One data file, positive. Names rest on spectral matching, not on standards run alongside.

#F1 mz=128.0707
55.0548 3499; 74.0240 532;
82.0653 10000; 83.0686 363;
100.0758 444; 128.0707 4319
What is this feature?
The ion is C6H10NO2+. Retention 0.2 min.
Fragment ions: 55.0548: C4H7+; 74.0240: C2H4NO2+; 82.0653: C5H8N+; 100.0758: C5H10NO+; 128.0707: precursor

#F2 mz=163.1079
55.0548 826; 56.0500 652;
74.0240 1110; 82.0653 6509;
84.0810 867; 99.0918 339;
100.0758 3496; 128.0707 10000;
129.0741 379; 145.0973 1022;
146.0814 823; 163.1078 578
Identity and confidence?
5-hydroxylysine, C6H14N2O3, [M+H]+, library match (level 2). SMILES NCC(O)CCC(N)C(=O)O. Belongs to Organic acids and derivatives > Carboxylic acids and derivatives. Retention 0.2 min.
Fragment ions: 55.0548: C4H7+; 56.0500: C3H6N+; 74.0240: C2H4NO2+; 82.0653: C5H8N+; 84.0810: C5H10N+; 99.0918: C5H11N2+; 100.0758: C5H10NO+; 128.0707: C6H10NO2+; 145.0973: C6H13N2O2+; 146.0814: C6H12NO3+; 163.1078: precursor

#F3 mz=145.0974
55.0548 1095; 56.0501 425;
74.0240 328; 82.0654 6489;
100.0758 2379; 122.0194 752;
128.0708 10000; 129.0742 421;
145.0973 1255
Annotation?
The ion is C6H13N2O2+. Class: Carboxylic acids and derivatives. Retention 0.3 min.
Ranked candidates: 6-aminopiperidine-2-carboxylic acid, NC1CCCC(C(=O)O)N1 as [M+H]+, p=36%; 5-hydroxylysine, NCC(O)CCC(N)C(=O)O as [M+H-H2O]+, p=18%; 5-(aminomethyl)pyrrolidine-2-carboxylic acid, NCC1CCC(C(=O)O)N1 as [M+H]+, p=5%; none of these, p=41%
Fragment ions: 55.0548: C4H7+; 56.0501: C3H6N+; 82.0654: C5H8N+; 100.0758: C5H10NO+; 128.0708: C6H10NO2+; 145.0973: precursor

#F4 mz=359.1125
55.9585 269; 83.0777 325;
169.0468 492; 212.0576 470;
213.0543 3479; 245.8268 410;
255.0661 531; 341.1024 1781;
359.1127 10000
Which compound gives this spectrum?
The ion is C19H19O7+. Retention 0.3 min.
Fragment ions: 213.0543: C13H9O3+; 255.0661: C15H11O4+; 341.1024: C19H17O6+; 359.1127: precursor

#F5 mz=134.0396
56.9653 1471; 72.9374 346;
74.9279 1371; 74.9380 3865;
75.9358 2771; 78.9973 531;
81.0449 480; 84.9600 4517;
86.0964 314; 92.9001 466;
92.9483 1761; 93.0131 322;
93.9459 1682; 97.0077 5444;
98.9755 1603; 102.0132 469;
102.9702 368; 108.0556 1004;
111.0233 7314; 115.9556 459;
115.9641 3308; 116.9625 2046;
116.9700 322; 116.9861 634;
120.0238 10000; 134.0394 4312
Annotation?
Not annotated. Retention 0.3 min.

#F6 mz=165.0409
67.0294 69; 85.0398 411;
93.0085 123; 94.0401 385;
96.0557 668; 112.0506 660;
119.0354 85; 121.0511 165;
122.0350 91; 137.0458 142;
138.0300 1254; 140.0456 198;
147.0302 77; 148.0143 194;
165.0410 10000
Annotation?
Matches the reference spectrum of Lumazine. Formula C6H4N4O2, ion [M+H]+, structure Oc1nc(O)c2nccnc2n1. Class: Organoheterocyclic compounds / Pteridines and derivatives. Retention 0.4 min.
Fragment ions: 67.0294: C3H3N2+; 93.0085: C4HN2O+; 94.0401: C4H4N3+; 122.0350: C5H4N3O+; 138.0300: C5H4N3O2+; 165.0410: precursor

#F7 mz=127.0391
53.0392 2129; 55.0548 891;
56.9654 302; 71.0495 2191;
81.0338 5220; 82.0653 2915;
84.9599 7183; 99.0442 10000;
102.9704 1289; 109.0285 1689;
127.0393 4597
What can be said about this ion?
The ion is C6H7O3+. Retention 0.4 min.
Fragment ions: 53.0392: C4H5+; 55.0548: C4H7+; 71.0495: C4H7O+; 81.0338: C5H5O+; 99.0442: C5H7O2+; 109.0285: C6H5O2+; 127.0393: precursor

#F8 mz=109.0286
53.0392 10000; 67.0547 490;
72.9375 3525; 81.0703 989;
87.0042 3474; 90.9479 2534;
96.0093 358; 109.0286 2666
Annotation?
The ion is C6H5O2+. Retention 0.4 min.
Fragment ions: 53.0392: C4H5+; 109.0286: precursor

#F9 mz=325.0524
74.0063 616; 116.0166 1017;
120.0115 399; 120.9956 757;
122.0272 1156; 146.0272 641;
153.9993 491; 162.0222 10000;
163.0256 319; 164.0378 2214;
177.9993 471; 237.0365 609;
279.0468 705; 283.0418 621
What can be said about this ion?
Putatively N,N'-Diacetyl-L-cystine (C10H16N2O6S2, [M+H]+): CC(=O)NC(CSSCC(NC(C)=O)C(=O)O)C(=O)O. Compound class: Organic acids and derivatives / Carboxylic acids and derivatives. Retention 0.6 min.
Fragment ions: 74.0063: C2H4NS+; 116.0166: C4H6NOS+; 120.0115: C3H6NO2S+; 120.9956: C3H5O3S+; 122.0272: C3H8NO2S+; 146.0272: C5H8NO2S+; 153.9993: C3H8NO2S2+; 162.0222: C5H8NO3S+ from *SCC(NC(C)=O)C(=O)O; 164.0378: C5H10NO3S+ from *SCC(NC(C)=O)C(=O)O; 177.9993: C5H8NO2S2+; 237.0365: C7H13N2O3S2+; 279.0468: C9H15N2O4S2+; 283.0418: C8H15N2O5S2+

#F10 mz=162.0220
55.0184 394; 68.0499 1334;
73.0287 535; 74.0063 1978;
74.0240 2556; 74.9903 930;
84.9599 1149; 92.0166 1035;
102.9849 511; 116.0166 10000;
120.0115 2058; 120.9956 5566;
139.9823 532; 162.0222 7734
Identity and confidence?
The ion is C5H8NO3S+. Class: Carboxylic acids and derivatives. Retention 0.6 min.
Fragment ions: 68.0499: C4H6N+; 73.0287: C3H5O2+; 74.0063: C2H4NS+; 74.0240: C2H4NO2+; 74.9903: C2H3OS+; 92.0166: C2H6NOS+; 102.9849: C3H3O2S+; 116.0166: C4H6NOS+; 120.0115: C3H6NO2S+; 120.9956: C3H5O3S+; 162.0222: precursor

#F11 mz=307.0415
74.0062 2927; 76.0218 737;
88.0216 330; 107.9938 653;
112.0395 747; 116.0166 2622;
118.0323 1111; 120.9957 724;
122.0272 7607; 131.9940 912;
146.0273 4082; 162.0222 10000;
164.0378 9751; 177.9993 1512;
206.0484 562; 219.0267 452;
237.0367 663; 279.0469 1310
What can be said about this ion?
The ion is C10H15N2O5S2+. Class: Carboxylic acids and derivatives. Retention 0.6 min.
Ranked candidates for C10H16N2O6S2 [M+H-H2O]+: N,N'-Diacetyl-L-cystine, CC(=O)NC(CSSCC(NC(C)=O)C(=O)O)C(=O)O, p=30%; CC(=O)NC(CSSCC(NC(C)=O)C(=O)O)OC=O, p=4%; none of these, p=66%
Fragment ions: 74.0062: C2H4NS+; 76.0218: C2H6NS+; 112.0395: C5H6NO2+; 116.0166: C4H6NOS+; 118.0323: C4H8NOS+; 120.9957: C3H5O3S+; 122.0272: C3H8NO2S+; 131.9940: C4H6NS2+; 146.0273: C5H8NO2S+; 162.0222: C5H8NO3S+; 164.0378: C5H10NO3S+; 177.9993: C5H8NO2S2+; 206.0484: C7H12NO4S+; 219.0267: C7H11N2O2S2+; 237.0367: C7H13N2O3S2+; 279.0469: C9H15N2O4S2+

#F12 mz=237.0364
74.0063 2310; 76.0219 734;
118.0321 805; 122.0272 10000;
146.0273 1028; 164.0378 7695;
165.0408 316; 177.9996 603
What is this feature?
Likely formula C7H12N2O3S2 ([M+H]+, ion C7H13N2O3S2+). Class: Carboxylic acids and derivatives. Retention 0.6 min.
Ranked candidates for C7H12N2O3S2 [M+H]+: 2-acetamido-3-(methylcarbamothioylsulfanyl)propanoic acid, CNC(=S)SCC(NC(C)=O)C(=O)O, p=39%; none of these, p=61%
Fragment ions: 74.0063: C2H4NS+; 76.0219: C2H6NS+; 118.0321: C4H8NOS+; 122.0272: C3H8NO2S+; 146.0273: C5H8NO2S+; 164.0378: C5H10NO3S+; 177.9996: C5H8NO2S2+

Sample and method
Acquired on: Q Exactive
Preparation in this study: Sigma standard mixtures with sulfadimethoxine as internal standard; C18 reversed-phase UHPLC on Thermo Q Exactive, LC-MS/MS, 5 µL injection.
Material: Sigma chemical standard mixture
Run type: standard
Method: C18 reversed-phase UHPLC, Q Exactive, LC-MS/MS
Title: ONR - Primary - Standards
Tags: metabolomics, ONR, SEED, Standards
